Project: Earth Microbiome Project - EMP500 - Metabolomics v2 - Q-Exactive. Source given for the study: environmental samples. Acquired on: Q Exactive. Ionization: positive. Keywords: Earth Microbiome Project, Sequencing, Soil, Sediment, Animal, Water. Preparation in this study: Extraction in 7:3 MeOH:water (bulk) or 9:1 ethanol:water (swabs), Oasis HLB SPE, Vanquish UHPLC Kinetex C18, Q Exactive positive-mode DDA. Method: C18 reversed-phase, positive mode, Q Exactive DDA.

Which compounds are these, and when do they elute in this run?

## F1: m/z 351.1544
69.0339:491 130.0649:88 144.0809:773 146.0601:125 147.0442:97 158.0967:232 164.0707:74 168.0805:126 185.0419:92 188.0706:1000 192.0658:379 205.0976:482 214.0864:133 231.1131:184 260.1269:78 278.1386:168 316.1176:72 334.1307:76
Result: Ion C17H23N2O6+; neutral C17H22N2O6, RDBE 8; structure open. RT 84 s.
Fragment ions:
69.0339: C4H5O+
130.0649: C9H8N+
144.0809: C10H10N+
146.0601: C9H8NO+
147.0442: C9H7O2+
158.0967: C11H12N+ (C6H11NO6 lost)
164.0707: C9H10NO2+ (C8H13NO4 lost)
168.0805: C12H10N+ (C5H13NO6 lost)
188.0706: C11H10NO2+ (C6H13NO4 lost)
192.0658: C10H10NO3+ (C7H13NO3 lost)
205.0976: C11H13N2O2+ (C6H10O4 lost)
214.0864: C13H12NO2+ (C4H11NO4 lost)
231.1131: C13H15N2O2+ (C4H8O4 lost)
278.1386: C15H20NO4+ (C2H3NO2 lost)
316.1176: C17H18NO5+ (H2O + NH3 lost)

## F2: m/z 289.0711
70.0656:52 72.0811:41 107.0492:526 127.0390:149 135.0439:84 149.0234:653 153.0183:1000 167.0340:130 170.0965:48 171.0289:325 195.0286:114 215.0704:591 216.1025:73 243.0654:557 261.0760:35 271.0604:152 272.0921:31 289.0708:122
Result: Dihydrokaempferol, C15H12O6, [M+H]+, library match (level 2). SMILES O=C1c2c(O)cc(O)cc2OC(c2ccc(O)cc2)C1O. RT 139 s.
Fragment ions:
107.0492: C7H7O+ (C8H6O5 lost)
135.0439: C8H7O2+ (C7H6O4 lost)
149.0234: C8H5O3+ (C7H8O3 lost)
153.0183: C7H5O4+ (C8H8O2 lost)
167.0340: C8H7O4+ (C7H6O2 lost)
195.0286: C9H7O5+ from *C1Oc2cc(O)cc(O)c2C(=O)C1O
215.0704: C13H11O3+ (C2H2O3 lost)
243.0654: C14H11O4+ (CH2O2 lost)
271.0604: C15H11O5+ (H2O lost)
289.0708: C15H13O6+ precursor

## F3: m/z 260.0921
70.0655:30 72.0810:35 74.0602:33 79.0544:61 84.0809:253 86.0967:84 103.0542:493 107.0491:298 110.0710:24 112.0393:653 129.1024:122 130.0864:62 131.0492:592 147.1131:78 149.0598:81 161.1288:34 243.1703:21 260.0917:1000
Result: Ion formula C14H14NO4+; adduct and structure open. Estimated probability 0.98. RT 149 s.
Fragment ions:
70.0655: C4H8N+ (C10H6O4 lost)
74.0602: C3H8NO+ (C11H6O3 lost)
79.0544: C6H7+ (C8H7NO4 lost)
103.0542: C8H7+ (C6H7NO4 lost)
107.0491: C7H7O+ (C7H7NO3 lost)
112.0393: C5H6NO2+ (C9H8O2 lost)
131.0492: C9H7O+ (C5H7NO3 lost)
149.0598: C9H9O2+ (C5H5NO2 lost)
260.0917: C14H14NO4+ precursor

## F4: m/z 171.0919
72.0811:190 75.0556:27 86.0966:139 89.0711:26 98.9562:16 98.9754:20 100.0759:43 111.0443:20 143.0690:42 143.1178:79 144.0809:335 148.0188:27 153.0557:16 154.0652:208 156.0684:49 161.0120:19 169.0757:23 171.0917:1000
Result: Ion formula C11H11N2+; adduct and structure open. Estimated probability 0.99. RT 99 s.
Fragment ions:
144.0809: C10H10N+ (HCN lost)
154.0652: C11H8N+ (NH3 lost)
171.0917: C11H11N2+ precursor

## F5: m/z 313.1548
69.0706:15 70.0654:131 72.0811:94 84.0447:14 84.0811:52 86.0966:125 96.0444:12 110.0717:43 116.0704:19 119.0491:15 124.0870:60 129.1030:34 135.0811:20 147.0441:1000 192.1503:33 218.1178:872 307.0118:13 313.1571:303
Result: C18H21N2O3+; most likely C18H20N2O3 as [M+H]+. No structure assigned. Estimated probability 0.72. RT 148 s.
Fragment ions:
70.0654: C4H8N+
72.0811: C4H10N+
84.0811: C5H10N+
86.0966: C5H12N+
147.0441: C9H7O2+ (C9H14N2O lost)
218.1178: C13H16NO2+ (C5H5NO lost)
313.1571: C18H21N2O3+ precursor
Candidates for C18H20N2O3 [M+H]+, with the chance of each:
O=C(C=Cc1ccc(O)cc1)NCCCCn1ccccc1=O (in silico), p=14%
none of these, p=86%

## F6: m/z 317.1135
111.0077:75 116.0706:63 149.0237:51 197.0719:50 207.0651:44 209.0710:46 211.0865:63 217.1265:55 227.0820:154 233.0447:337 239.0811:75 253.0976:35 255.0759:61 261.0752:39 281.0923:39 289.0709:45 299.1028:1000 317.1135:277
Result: Best ion formula, uncertain: C16H17N2O5+. Estimated probability 0.58. RT 88 s.
Fragment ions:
111.0077: C5H3O3+
116.0706: C5H10NO2+
149.0237: C8H5O3+ (C8H12N2O2 lost)
197.0719: C12H9N2O+ (C4H8O4 lost)
207.0651: C11H11O4+ (C5H6N2O lost)
209.0710: C13H9N2O+ (C3H8O4 lost)
211.0865: C13H11N2O+ (C3H6O4 lost)
227.0820: C13H11N2O2+ (C3H6O3 lost)
233.0447: C12H9O5+ (C4H8N2 lost)
239.0811: C14H11N2O2+ (C2H6O3 lost)
255.0759: C14H11N2O3+ (C2H6O2 lost)
299.1028: C16H15N2O4+ (H2O lost)
317.1135: C16H17N2O5+ precursor

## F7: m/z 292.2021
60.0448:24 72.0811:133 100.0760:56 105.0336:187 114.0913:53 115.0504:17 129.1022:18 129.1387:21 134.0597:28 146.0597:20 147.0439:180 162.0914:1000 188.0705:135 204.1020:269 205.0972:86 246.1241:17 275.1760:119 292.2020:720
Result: Best ion formula, uncertain: C16H26N3O2+. Estimated probability 0.74. RT 96 s.
Fragment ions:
72.0811: C4H10N+
100.0760: C5H10NO+ (C11H16N2O lost)
105.0336: C7H5O+ (C9H21N3O lost)
114.0913: C6H12NO+ (C10H14N2O lost)
147.0439: C9H7O2+ (C7H19N3 lost)
162.0914: C10H12NO+ (C6H14N2O lost)
204.1020: C12H14NO2+ (C4H12N2 lost)
205.0972: C11H13N2O2+ (C5H13N lost)
275.1760: C16H23N2O2+ (NH3 lost)
292.2020: C16H26N3O2+ precursor

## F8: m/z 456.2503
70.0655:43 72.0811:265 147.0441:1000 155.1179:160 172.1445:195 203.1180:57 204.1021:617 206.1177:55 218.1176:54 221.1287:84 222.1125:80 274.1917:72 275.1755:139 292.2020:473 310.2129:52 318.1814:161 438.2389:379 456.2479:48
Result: C25H34N3O5+; most likely C25H33N3O5 as [M+H]+. No structure assigned. Estimated probability 0.91. RT 152 s.
Fragment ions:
70.0655: C4H8N+
72.0811: C4H10N+
147.0441: C9H7O2+
155.1179: C8H15N2O+
172.1445: C8H18N3O+
203.1180: C12H15N2O+
204.1021: C12H14NO2+
206.1177: C12H16NO2+
218.1176: C13H16NO2+
221.1287: C12H17N2O2+
222.1125: C12H16NO3+
274.1917: C16H24N3O+ (C9H10O4 lost)
275.1755: C16H23N2O2+ (C9H11NO3 lost)
292.2020: C16H26N3O2+ (C9H8O3 lost)
310.2129: C16H28N3O3+ (C9H6O2 lost)
318.1814: C17H24N3O3+ (C8H10O2 lost)
438.2389: C25H32N3O4+ (H2O lost)
456.2479: C25H34N3O5+ precursor

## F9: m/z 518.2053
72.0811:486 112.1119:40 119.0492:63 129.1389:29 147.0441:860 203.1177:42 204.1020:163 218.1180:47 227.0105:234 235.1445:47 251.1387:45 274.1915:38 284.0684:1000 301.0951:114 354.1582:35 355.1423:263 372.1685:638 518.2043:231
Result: Formula only (level 4): C25H32N3O7P, [M+H]+. RT 144 s.
Fragment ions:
72.0811: C4H10N+
119.0492: C8H7O+
147.0441: C9H7O2+
203.1177: C12H15N2O+
204.1020: C12H14NO2+
218.1180: C13H16NO2+
227.0105: C9H8O5P+
235.1445: C13H19N2O2+
251.1387: C13H19N2O3+
284.0684: C12H15NO5P+
301.0951: C12H18N2O5P+
355.1423: C16H24N2O5P+ (C9H9NO2 lost)
372.1685: C16H27N3O5P+ (C9H6O2 lost)
518.2043: C25H33N3O7P+ precursor

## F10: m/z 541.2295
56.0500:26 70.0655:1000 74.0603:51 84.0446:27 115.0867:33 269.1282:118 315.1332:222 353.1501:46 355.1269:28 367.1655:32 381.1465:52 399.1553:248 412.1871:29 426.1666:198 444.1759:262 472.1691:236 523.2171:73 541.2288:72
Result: C27H33N4O8+; most likely C27H32N4O8 as [M+H]+. No structure assigned. Class: Carboxylic acids and derivatives. Estimated probability 0.98. RT 115 s.
Fragment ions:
70.0655: C4H8N+
74.0603: C3H8NO+
269.1282: C16H17N2O2+
315.1332: C17H19N2O4+
353.1501: C20H21N2O4+ (C7H12N2O4 lost)
399.1553: C21H23N2O6+ (C6H10N2O2 lost)
426.1666: C22H24N3O6+ (C5H9NO2 lost)
444.1759: C22H26N3O7+ (C5H7NO lost)
523.2171: C27H31N4O7+ (H2O lost)
541.2288: C27H33N4O8+ precursor
Candidates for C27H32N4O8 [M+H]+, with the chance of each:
CC(O)C1NC(=O)C(NC(=O)C2CCCN2)Cc2ccc(O)c(c2)Oc2ccc(cc2)CC(C(=O)O)NC1=O (in silico), p=12%
none of these, p=88%

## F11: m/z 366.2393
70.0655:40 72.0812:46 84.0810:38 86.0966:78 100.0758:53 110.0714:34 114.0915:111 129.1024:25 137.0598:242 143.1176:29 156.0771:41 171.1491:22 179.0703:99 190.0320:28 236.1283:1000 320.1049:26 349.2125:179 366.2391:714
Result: C19H32N3O4+; most likely C19H31N3O4 as [M+H]+. No structure assigned. Estimated probability 0.88. RT 134 s.
Fragment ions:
72.0812: C4H10N+
86.0966: C5H12N+
100.0758: C5H10NO+
114.0915: C6H12NO+
137.0598: C8H9O2+
156.0771: C6H10N3O2+
179.0703: C10H11O3+ (C9H21N3O lost)
236.1283: C13H18NO3+ (C6H14N2O lost)
349.2125: C19H29N2O4+ (NH3 lost)
366.2391: C19H32N3O4+ precursor
Candidates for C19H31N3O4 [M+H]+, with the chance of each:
COc1cc(CCC(=O)NCCCNCCCCNC(C)=O)ccc1O (in silico), p=13%
COc1cc(CCC(=O)NCCCCNCCCNC(C)=O)ccc1O (in silico), p=4%
none of these, p=83%

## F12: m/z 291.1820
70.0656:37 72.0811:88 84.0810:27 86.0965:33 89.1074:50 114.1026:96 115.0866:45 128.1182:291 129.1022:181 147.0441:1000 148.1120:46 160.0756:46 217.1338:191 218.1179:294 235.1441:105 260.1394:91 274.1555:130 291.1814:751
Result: C15H23N4O2+; most likely C15H22N4O2 as [M+H]+. No structure assigned. Class: Cinnamic acids and derivatives. Estimated probability 0.96. RT 148 s.
Fragment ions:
72.0811: C4H10N+
89.1074: C4H13N2+
114.1026: C5H12N3+ (C10H11NO2 lost)
115.0866: C5H11N2O+ (C10H12N2O lost)
128.1182: C6H14N3+ (C9H9NO2 lost)
129.1022: C6H13N2O+ (C9H10N2O lost)
147.0441: C9H7O2+ (C6H16N4 lost)
148.1120: C10H14N+ (C5H9N3O2 lost)
160.0756: C10H10NO+ (C5H13N3O lost)
217.1338: C13H17N2O+ (C2H6N2O lost)
218.1179: C13H16NO2+ (C2H7N3 lost)
235.1441: C13H19N2O2+ (C2H4N2 lost)
260.1394: C14H18N3O2+ (CH5N lost)
274.1555: C15H20N3O2+ (NH3 lost)
291.1814: C15H23N4O2+ precursor
Candidates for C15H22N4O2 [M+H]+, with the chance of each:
CNC(=N)NCCCCNC(=O)C=Cc1ccc(O)cc1 (in silico), p=16%
N=C(N)NCCCCCNC(=O)C=Cc1ccc(O)cc1 (in silico), p=3%
none of these, p=81%

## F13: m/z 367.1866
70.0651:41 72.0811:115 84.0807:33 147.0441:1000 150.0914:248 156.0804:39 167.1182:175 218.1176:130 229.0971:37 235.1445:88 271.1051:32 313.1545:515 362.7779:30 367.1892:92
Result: C18H27N2O6+; most likely C18H26N2O6 as [M+H]+. No structure assigned. Estimated probability 0.94. RT 98 s.
Fragment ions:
70.0651: C4H8N+
72.0811: C4H10N+
147.0441: C9H7O2+
150.0914: C9H12NO+
167.1182: C9H15N2O+
218.1176: C13H16NO2+ (C5H11NO4 lost)
235.1445: C13H19N2O2+ (C5H8O4 lost)
313.1545: C18H21N2O3+ (3 H2O lost)
367.1892: C18H27N2O6+ precursor

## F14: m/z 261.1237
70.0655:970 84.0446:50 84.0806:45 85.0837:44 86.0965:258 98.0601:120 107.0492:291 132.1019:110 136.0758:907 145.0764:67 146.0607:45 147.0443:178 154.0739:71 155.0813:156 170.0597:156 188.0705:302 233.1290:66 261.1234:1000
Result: Tentative: cyclo(tyrosyl-prolyl) (C14H16N2O3, [M+H]+), C1CCN2C(=O)C(Cc3ccc(O)cc3)N=C(O)C12, or a close isomer. RT 83 s.
Fragment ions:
70.0655: C4H8N+ (C10H9NO3 lost)
98.0601: C5H8NO+ (C9H9NO2 lost)
107.0492: C7H7O+ (C7H10N2O2 lost)
136.0758: C8H10NO+ (C6H7NO2 lost)
147.0443: C9H7O2+ (C5H10N2O lost)
155.0813: C7H11N2O2+ (C7H6O lost)
233.1290: C13H17N2O2+ (CO lost)
261.1234: C14H17N2O3+ precursor

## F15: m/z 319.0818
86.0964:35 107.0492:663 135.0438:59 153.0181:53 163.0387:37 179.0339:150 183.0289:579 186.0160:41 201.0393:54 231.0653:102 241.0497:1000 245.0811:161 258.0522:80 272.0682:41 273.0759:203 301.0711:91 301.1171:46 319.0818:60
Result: C16H15O7+; most likely C16H14O7 as [M+H]+. No structure assigned. Estimated probability 0.98. RT 146 s.
Fragment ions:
107.0492: C7H7O+
135.0438: C8H7O2+ (C8H8O5 lost)
153.0181: C7H5O4+ (C9H10O3 lost)
179.0339: C9H7O4+ (C7H8O3 lost)
183.0289: C8H7O5+ (C8H8O2 lost)
201.0393: C8H9O6+ (C8H6O lost)
231.0653: C13H11O4+ (C3H4O3 lost)
241.0497: C14H9O4+ (C2H6O3 lost)
245.0811: C14H13O4+ (C2H2O3 lost)
273.0759: C15H13O5+ (CH2O2 lost)
301.0711: C16H13O6+ (H2O lost)
319.0818: C16H15O7+ precursor
Candidates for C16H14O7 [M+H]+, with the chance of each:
COc1c(O)cc2c(c1O)C(=O)C(O)C(c1ccc(O)cc1)O2, p=30%
none of these, p=70%

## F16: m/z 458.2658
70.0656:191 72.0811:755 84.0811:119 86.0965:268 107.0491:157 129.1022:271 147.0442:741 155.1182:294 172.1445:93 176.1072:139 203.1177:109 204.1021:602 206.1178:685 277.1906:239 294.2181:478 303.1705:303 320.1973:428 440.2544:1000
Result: C25H36N3O5+; most likely C25H35N3O5 as [M+H]+. No structure assigned. Estimated probability 0.94. RT 143 s.
Fragment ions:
70.0656: C4H8N+
72.0811: C4H10N+
84.0811: C5H10N+
86.0965: C5H12N+
107.0491: C7H7O+
129.1022: C6H13N2O+
147.0442: C9H7O2+
155.1182: C8H15N2O+
172.1445: C8H18N3O+
176.1072: C11H14NO+
203.1177: C12H15N2O+
204.1021: C12H14NO2+
206.1178: C12H16NO2+
277.1906: C16H25N2O2+ (C9H11NO3 lost)
294.2181: C16H28N3O2+ (C9H8O3 lost)
303.1705: C17H23N2O3+ (C8H13NO2 lost)
320.1973: C17H26N3O3+ (C8H10O2 lost)
440.2544: C25H34N3O4+ (H2O lost)

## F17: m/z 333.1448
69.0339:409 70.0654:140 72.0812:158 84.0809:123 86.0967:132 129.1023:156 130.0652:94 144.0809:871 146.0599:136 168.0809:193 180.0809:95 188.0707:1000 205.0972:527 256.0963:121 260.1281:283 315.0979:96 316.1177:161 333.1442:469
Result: C17H21N2O5+; most likely C17H20N2O5 as [M+H]+. No structure assigned. Estimated probability 0.81. RT 125 s.
Fragment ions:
69.0339: C4H5O+
70.0654: C4H8N+
72.0812: C4H10N+
84.0809: C5H10N+
86.0967: C5H12N+
129.1023: C6H13N2O+
130.0652: C9H8N+
144.0809: C10H10N+ (C7H11NO5 lost)
146.0599: C9H8NO+ (C8H13NO4 lost)
168.0809: C12H10N+ (C5H11NO5 lost)
180.0809: C13H10N+ (C4H11NO5 lost)
188.0707: C11H10NO2+ (C6H11NO3 lost)
205.0972: C11H13N2O2+ (C6H8O3 lost)
256.0963: C15H14NO3+ (C2H7NO2 lost)
260.1281: C15H18NO3+ (C2H3NO2 lost)
316.1177: C17H18NO5+ (NH3 lost)
333.1442: C17H21N2O5+ precursor
Candidates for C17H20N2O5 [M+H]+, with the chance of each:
CC(CCC(=O)O)C(=O)NC(Cc1c[nH]c2ccccc12)C(=O)O, p=8%
CC(CCC(=O)NC(Cc1c[nH]c2ccccc12)C(=O)O)C(=O)O, p=7%
CCOC(=O)CCC(=O)NC(Cc1c[nH]c2ccccc12)C(=O)O, p=4%
none of these, p=81%

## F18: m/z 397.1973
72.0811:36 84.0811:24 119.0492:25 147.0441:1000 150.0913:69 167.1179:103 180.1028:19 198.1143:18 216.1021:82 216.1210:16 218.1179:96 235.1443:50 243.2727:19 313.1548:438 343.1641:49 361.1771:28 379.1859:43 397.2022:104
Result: C19H29N2O7+; most likely C19H28N2O7 as [M+H]+. No structure assigned. Estimated probability 0.95. RT 92 s.
Fragment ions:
147.0441: C9H7O2+
150.0913: C9H12NO+
167.1179: C9H15N2O+
216.1021: C13H14NO2+ (C6H15NO5 lost)
218.1179: C13H16NO2+ (C6H13NO5 lost)
235.1443: C13H19N2O2+ (C6H10O5 lost)
313.1548: C18H21N2O3+ (CH8O4 lost)
343.1641: C19H23N2O4+ (3 H2O lost)
379.1859: C19H27N2O6+ (H2O lost)
Candidates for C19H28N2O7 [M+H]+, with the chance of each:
O=C(C=Cc1ccc(O)cc1)NCCCCNCC(=O)C(O)C(O)C(O)CO (in silico), p=22%
none of these, p=78%

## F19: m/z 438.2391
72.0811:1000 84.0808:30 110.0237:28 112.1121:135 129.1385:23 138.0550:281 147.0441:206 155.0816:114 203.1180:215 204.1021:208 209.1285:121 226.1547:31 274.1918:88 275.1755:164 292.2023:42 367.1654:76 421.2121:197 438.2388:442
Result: Best ion formula, uncertain: C25H32N3O4+. Estimated probability 0.86. RT 118 s.
Fragment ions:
72.0811: C4H10N+
112.1121: C7H14N+
138.0550: C7H8NO2+
147.0441: C9H7O2+
155.0816: C7H11N2O2+
203.1180: C12H15N2O+
204.1021: C12H14NO2+
209.1285: C11H17N2O2+
274.1918: C16H24N3O+ (C9H8O3 lost)
275.1755: C16H23N2O2+ (C9H9NO2 lost)
292.2023: C16H26N3O2+ (C9H6O2 lost)
367.1654: C21H23N2O4+ (C4H9N lost)
421.2121: C25H29N2O4+ (NH3 lost)
438.2388: C25H32N3O4+ precursor
Candidates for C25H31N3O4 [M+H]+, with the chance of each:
NCCCCNCCCN(C(=O)C=Cc1ccc(O)cc1)C(=O)C=Cc1ccc(O)cc1, p=13%
Dicoumaroyl Spermidine, O=C(C=Cc1ccc(O)cc1)NCCCCNCCCNC(=O)C=Cc1ccc(O)cc1, p=4%
none of these, p=83%

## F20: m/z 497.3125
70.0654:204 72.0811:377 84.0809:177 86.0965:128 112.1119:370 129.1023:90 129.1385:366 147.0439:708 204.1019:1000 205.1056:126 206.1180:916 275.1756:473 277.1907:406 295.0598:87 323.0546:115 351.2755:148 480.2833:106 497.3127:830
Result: C28H41N4O4+; most likely C28H40N4O4 as [M+H]+. No structure assigned. Estimated probability 0.91. RT 148 s.
Fragment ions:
70.0654: C4H8N+
72.0811: C4H10N+
84.0809: C5H10N+
86.0965: C5H12N+
112.1119: C7H14N+
129.1023: C6H13N2O+
129.1385: C7H17N2+
147.0439: C9H7O2+
204.1019: C12H14NO2+
206.1180: C12H16NO2+
275.1756: C16H23N2O2+
277.1907: C16H25N2O2+
351.2755: C19H35N4O2+ (C9H6O2 lost)
497.3127: C28H41N4O4+ precursor

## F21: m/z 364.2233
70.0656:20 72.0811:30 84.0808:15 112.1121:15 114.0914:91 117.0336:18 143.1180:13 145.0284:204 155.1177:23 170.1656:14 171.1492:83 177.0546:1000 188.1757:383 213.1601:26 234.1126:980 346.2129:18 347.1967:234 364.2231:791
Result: C19H30N3O4+; most likely C19H29N3O4 as [M+H]+. No structure assigned. Estimated probability 1.00. RT 147 s.
Fragment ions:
114.0914: C6H12NO+
145.0284: C9H5O2+
171.1492: C9H19N2O+ (C10H11NO3 lost)
177.0546: C10H9O3+ (C9H21N3O lost)
188.1757: C9H22N3O+ (C10H8O3 lost)
234.1126: C13H16NO3+ (C6H14N2O lost)
347.1967: C19H27N2O4+ (NH3 lost)
364.2231: C19H30N3O4+ precursor
Candidates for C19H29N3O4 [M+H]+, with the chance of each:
COc1cc(C=CC(=O)NCCCNCCCCNC(C)=O)ccc1O (in silico), p=12%
COc1cc(C=CC(=O)NCCCCNCCCNC(C)=O)ccc1O (in silico), p=6%
none of these, p=82%

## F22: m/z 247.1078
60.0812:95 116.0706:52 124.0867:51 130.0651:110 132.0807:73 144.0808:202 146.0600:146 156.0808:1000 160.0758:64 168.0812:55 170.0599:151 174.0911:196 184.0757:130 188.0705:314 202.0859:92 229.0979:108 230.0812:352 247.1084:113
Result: Ion formula C13H15N2O3+; adduct and structure open. Estimated probability 1.00. RT 83 s.
Fragment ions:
60.0812: C3H10N+ (C10H5NO3 lost)
116.0706: C5H10NO2+ (C8H5NO lost)
130.0651: C9H8N+ (C4H7NO3 lost)
132.0807: C9H10N+ (C4H5NO3 lost)
144.0808: C10H10N+ (C3H5NO3 lost)
146.0600: C9H8NO+ (C4H7NO2 lost)
156.0808: C11H10N+ (C2H5NO3 lost)
160.0758: C10H10NO+ (C3H5NO2 lost)
168.0812: C12H10N+ (CH5NO3 lost)
170.0599: C11H8NO+ (C2H7NO2 lost)
174.0911: C11H12NO+ (C2H3NO2 lost)
184.0757: C12H10NO+ (CH5NO2 lost)
188.0705: C11H10NO2+ (C2H5NO lost)
202.0859: C12H12NO2+ (CH3NO lost)
229.0979: C13H13N2O2+ (H2O lost)
230.0812: C13H12NO3+ (NH3 lost)
247.1084: C13H15N2O3+ precursor

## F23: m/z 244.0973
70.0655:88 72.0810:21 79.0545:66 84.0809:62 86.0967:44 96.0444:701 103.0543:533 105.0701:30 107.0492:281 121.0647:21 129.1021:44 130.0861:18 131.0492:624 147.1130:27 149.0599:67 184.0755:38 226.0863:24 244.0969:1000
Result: Ion formula C14H14NO3+; adduct and structure open. Estimated probability 0.94. RT 132 s.
Fragment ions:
70.0655: C4H8N+ (C10H6O3 lost)
79.0545: C6H7+ (C8H7NO3 lost)
96.0444: C5H6NO+ (C9H8O2 lost)
103.0543: C8H7+ (C6H7NO3 lost)
105.0701: C8H9+ (C6H5NO3 lost)
107.0492: C7H7O+ (C7H7NO2 lost)
131.0492: C9H7O+ (C5H7NO2 lost)
149.0599: C9H9O2+ (C5H5NO lost)
184.0755: C12H10NO+ (C2H4O2 lost)
244.0969: C14H14NO3+ precursor
Candidates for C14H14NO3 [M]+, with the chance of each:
2-(3-hydroxypyridin-1-ium-1-yl)-3-phenylpropanoate, O=C(O)C(Cc1ccccc1)[n+]1cccc(O)c1, p=30%
none of these, p=70%

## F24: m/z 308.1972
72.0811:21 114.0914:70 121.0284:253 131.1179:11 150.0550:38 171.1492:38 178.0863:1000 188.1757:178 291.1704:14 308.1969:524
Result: C16H26N3O3+; most likely C16H25N3O3 as [M+H]+. No structure assigned. Class: Benzene and substituted derivatives. Estimated probability 0.99. RT 138 s.
Fragment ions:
114.0914: C6H12NO+ (C10H14N2O2 lost)
121.0284: C7H5O2+ (C9H21N3O lost)
178.0863: C10H12NO2+ (C6H14N2O lost)
188.1757: C9H22N3O+ (C7H4O2 lost)
308.1969: C16H26N3O3+ precursor
Candidates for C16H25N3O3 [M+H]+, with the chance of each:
CC(=O)NCCCCNCCCNC(=O)c1ccc(O)cc1 (in silico), p=8%
CC(=O)NCCCCNCCCNC(=O)c1ccccc1O (in silico), p=8%
none of these, p=84%

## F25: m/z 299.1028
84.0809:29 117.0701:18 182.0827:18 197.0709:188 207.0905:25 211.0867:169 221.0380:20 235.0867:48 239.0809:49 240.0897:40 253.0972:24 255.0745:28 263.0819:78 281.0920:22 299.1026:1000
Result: C16H15N2O4+; most likely C16H14N2O4 as [M+H]+. No structure assigned. Estimated probability 0.73. RT 97 s.
Fragment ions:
117.0701: C9H9+ (C7H6N2O4 lost)
197.0709: C12H9N2O+ (C4H6O3 lost)
211.0867: C13H11N2O+ (C3H4O3 lost)
235.0867: C15H11N2O+ (CH2O2 + H2O lost)
239.0809: C14H11N2O2+ (C2H4O2 lost)
240.0897: C14H12N2O2+•
253.0972: C15H13N2O2+ (CH2O2 lost)
263.0819: C16H11N2O2+ (2 H2O lost)
281.0920: C16H13N2O3+ (H2O lost)
299.1026: C16H15N2O4+ precursor
